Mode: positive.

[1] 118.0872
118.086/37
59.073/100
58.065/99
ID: Ion formula C5H12NO2+; adduct and structure open. (p = 1.00). RT 1759 s.
Annotated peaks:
m/z 58.065 C3H8N+ (C2H4O2 lost)
m/z 118.086 C5H12NO2+ precursor

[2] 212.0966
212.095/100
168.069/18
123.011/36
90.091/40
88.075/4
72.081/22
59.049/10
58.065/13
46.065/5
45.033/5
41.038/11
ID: Ion formula C7H18NO4S+; adduct and structure open. Likely class: Organic sulfonic acids and derivatives. (p = 1.00). RT 1768 s.
Annotated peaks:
m/z 41.038 C3H5+
m/z 45.033 C2H5O+
m/z 46.065 C2H8N+
m/z 58.065 C3H8N+
m/z 59.049 C3H7O+
m/z 72.081 C4H10N+
m/z 88.075 C4H10NO+
m/z 90.091 C4H12NO+
m/z 123.011 C3H7O3S+ (C4H11NO lost)
m/z 168.069 C5H14NO3S+ (C2H4O lost)
m/z 212.095 C7H18NO4S+ precursor

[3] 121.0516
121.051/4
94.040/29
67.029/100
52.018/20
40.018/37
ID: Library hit: Purine; C5H4N4; [M+H]+; c1ncc2nc[nH]c2n1. Class: Organoheterocyclic compounds > Imidazopyrimidines. RT 1743 s.
Annotated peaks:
m/z 40.018 C2H2N+ (C3H3N3 lost)
m/z 52.018 C3H2N+ (C2H3N3 lost)
m/z 67.029 C3H3N2+ (C2H2N2 lost)
m/z 94.040 C4H4N3+ (HCN lost)
m/z 121.051 C5H5N4+ precursor

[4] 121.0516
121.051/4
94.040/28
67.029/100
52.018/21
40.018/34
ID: Putatively Purine (C5H4N4, [M+H]+): n1c[nH]c2ncncc12 A positional isomer or stereoisomer could give the same spectrum. Compound class: Organoheterocyclic compounds / Imidazopyrimidines. RT 1741 s.
Annotated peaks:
m/z 40.018 C2H2N+ (C3H3N3 lost)
m/z 52.018 C3H2N+ (C2H3N3 lost)
m/z 67.029 C3H3N2+ (C2H2N2 lost)
m/z 94.040 C4H4N3+ (HCN lost)
m/z 121.051 C5H5N4+ precursor

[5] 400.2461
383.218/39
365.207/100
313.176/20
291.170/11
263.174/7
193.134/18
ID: Ion C19H34N3O6+, likely [M+NH4]+ of C19H30N2O6; structure open. (p = 0.93). RT 1754 s.
Annotated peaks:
m/z 193.134 C11H17N2O+
m/z 263.174 C15H23N2O2+
m/z 291.170 C16H23N2O3+
m/z 313.176 C15H25N2O5+ (C4H9NO lost)
m/z 365.207 C19H29N2O5+ (H2O + NH3 lost)
m/z 383.218 C19H31N2O6+ (NH3 lost)

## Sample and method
Organism or sample type: Mus musculus
Instrument: Agilent 6545 series quadrupole
Preparation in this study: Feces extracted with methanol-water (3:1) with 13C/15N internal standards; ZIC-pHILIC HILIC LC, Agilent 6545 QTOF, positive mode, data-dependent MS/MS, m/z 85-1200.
Mouse group: B
Material: feces
Time: day 14
Strain: C57BL/6
Study: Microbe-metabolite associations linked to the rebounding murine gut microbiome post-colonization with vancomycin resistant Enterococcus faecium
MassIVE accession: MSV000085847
